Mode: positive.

dict(title="S1", parent_mz=454.2929, precursor_charge="1+", mzs=[313.274, 62.061, 436.284, 57.071, 282.279, 71.086, 454.290, 81.070, 390.001, 54.934, 109.101], intensities=[100, 17, 11, 10, 9, 9, 5, 4, 4, 4, 3], ann=["C19H37O3+", "C2H8NO+", "C21H43NO6P+ (H2O lost)", "C4H9+", "", "C5H11+", "C21H45NO7P+ precursor", "C6H9+", "", "", ""])
Result: LPE 16:0, C21H44NO7P, [M+H]+; lysophosphatidylethanolamine by its class-specific fragments.

dict(title="S2", parent_mz=298.2741, precursor_charge="1+", mzs=[95.086, 81.071, 263.236, 69.071, 109.102, 298.274, 83.086, 245.226, 97.102, 71.086, 57.071, 123.117, 133.101, 147.116, 280.264, 281.247, 67.055, 155.143, 55.055, 175.148, 205.238, 111.117], intensities=[100, 98, 88, 86, 81, 73, 68, 66, 62, 52, 49, 40, 39, 38, 38, 35, 34, 32, 25, 22, 19, 19], ann=["C7H11+", "C6H9+", "", "C5H9+", "C8H13+", "C18H36NO2+ precursor", "C6H11+", "C18H29+ (2 H2O + NH3 lost)", "C7H13+", "C5H11+", "C4H9+", "C9H15+", "C10H13+", "C11H15+", "C18H34NO+ (H2O lost)", "", "C5H7+", "C10H19O+", "C4H7+", "", "", "C8H15+"])
Result: Ion formula C18H36NO2+; adduct and structure open. (p = 1.00).

dict(title="S3", parent_mz=520.3401, precursor_charge="1+", mzs=[104.107, 184.073, 86.097, 520.339, 60.081, 125.000, 72.959, 502.328, 201.216, 219.195, 229.986], intensities=[100, 95, 38, 37, 13, 11, 7, 7, 3, 3, 3], ann=["C5H14NO+", "C5H15NO4P+", "C5H12N+", "C26H51NO7P+ precursor", "C3H10N+", "C2H6O4P+", "", "", "", "", ""])
Result: lysophosphatidylcholine; LPC 18:2; C26H50NO7P; [M+H]+.

dict(title="S4", parent_mz=481.2949, precursor_charge="1+", mzs=[481.295, 163.112, 281.154, 147.081, 403.263, 421.273, 225.127, 121.101, 121.065, 173.096, 135.081, 137.133, 113.096, 309.185, 95.050, 171.080, 385.253, 57.071, 95.086, 463.285, 253.159, 335.202], intensities=[100, 56, 43, 42, 41, 36, 32, 27, 25, 22, 22, 22, 18, 17, 16, 16, 13, 13, 13, 13, 12, 12], ann=["C30H41O5+ precursor", "C11H15O+", "C19H21O2+", "C10H11O+", "C28H35O2+ (C2H6O3 lost)", "", "", "C9H13+", "C8H9O+", "C12H13O+", "C9H11O+", "C10H17+", "C7H13O+", "", "C6H7O+", "C12H11O+", "C28H33O+ (C2H8O4 lost)", "C4H9+", "C7H11+", "C30H39O4+ (H2O lost)", "C18H21O+", "C23H27O2+"])
Result: Precursor ion composition C30H41O5+; no structure assigned.

dict(title="S5", parent_mz=226.2165, precursor_charge="1+", mzs=[69.071, 226.217, 191.180, 83.086, 135.117, 209.190, 95.086, 97.102, 81.071, 57.071, 55.055, 121.102, 111.081, 107.086, 114.092, 109.102, 111.117, 100.076, 97.065, 93.070, 71.086, 67.055], intensities=[100, 94, 66, 43, 41, 40, 39, 38, 32, 30, 26, 26, 26, 24, 23, 22, 22, 21, 21, 18, 16, 13], ann=["C5H9+", "C14H28NO+ precursor", "C14H23+ (H2O + NH3 lost)", "C6H11+", "", "C14H25O+ (NH3 lost)", "C7H11+", "C7H13+", "C6H9+", "C4H9+", "C4H7+", "C9H13+", "C7H11O+", "C8H11+", "C6H12NO+", "C8H13+", "C8H15+", "C5H10NO+", "C6H9O+", "C7H9+", "C5H11+", "C5H7+"])
Result: Ion formula C14H28NO+; adduct and structure open. (p = 1.00).

dict(title="S6", parent_mz=393.2783, precursor_charge="1+", mzs=[145.101, 119.086, 95.050, 157.101, 107.086, 105.070, 93.070, 159.117, 133.101, 81.071, 109.102, 393.276, 121.102, 135.116, 72.007], intensities=[100, 92, 85, 77, 74, 68, 63, 58, 52, 51, 48, 47, 45, 35, 33], ann=["C11H13+", "C9H11+", "C6H7O+", "C12H13+", "C8H11+", "C8H9+", "C7H9+", "C12H15+", "C10H13+", "C6H9+", "C8H13+", "C27H37O2+ precursor", "C9H13+", "C10H15+", ""])
Result: Ion formula C27H37O2+; adduct and structure open. (p = 0.90).
Possible structures for C27H36O2 [M+H]+ (probability): 3-hydroxy-10'-apo-alpha-carotenal, CC(C=CC=O)=CC=CC=C(C)C=CC=C(C)C=CC1C(C)=CC(O)CC1(C)C (0.37); none of these (0.63)

dict(title="S7", parent_mz=353.2686, precursor_charge="1+", mzs=[261.221, 81.070, 95.086, 353.268, 67.055, 93.070, 109.102, 121.102, 243.211, 149.132, 107.086, 135.117, 123.117, 159.117, 119.086, 79.055, 74.007, 147.117, 79.924, 335.255, 163.149, 131.086], intensities=[100, 70, 68, 58, 50, 42, 39, 37, 31, 29, 29, 25, 22, 21, 20, 20, 15, 14, 14, 14, 13, 13], ann=["C18H29O+ (C3H8O3 lost)", "C6H9+", "C7H11+", "C21H37O4+ precursor", "C5H7+", "C7H9+", "C8H13+", "C9H13+", "C18H27+", "C11H17+", "C8H11+", "C10H15+", "C9H15+", "C12H15+", "C9H11+", "C6H7+", "", "C11H15+", "", "", "C12H19+", "C10H11+"])
Result: Ion formula C21H37O4+; adduct and structure open. (p = 1.00).

dict(title="S8", parent_mz=407.2944, precursor_charge="1+", mzs=[407.295, 173.096, 171.081, 147.080, 57.071, 199.112, 219.175, 225.127, 213.128, 307.205, 321.220, 159.080, 133.101, 95.086, 113.096, 111.081, 389.284, 107.086, 121.101, 187.111, 119.086, 267.174], intensities=[100, 97, 89, 75, 56, 36, 26, 25, 25, 24, 23, 22, 22, 21, 20, 20, 19, 19, 18, 18, 18, 17], ann=["C28H39O2+ precursor", "C12H13O+", "C12H11O+", "C10H11O+", "C4H9+", "C14H15O+", "C15H23O+", "C16H17O+", "C15H17O+", "", "", "C11H11O+", "C10H13+", "C7H11+", "C7H13O+", "C7H11O+", "C28H37O+ (H2O lost)", "C8H11+", "C9H13+", "C13H15O+", "C9H11+", "C19H23O+"])
Result: Ion formula C28H39O2+; adduct and structure open. (p = 0.97).
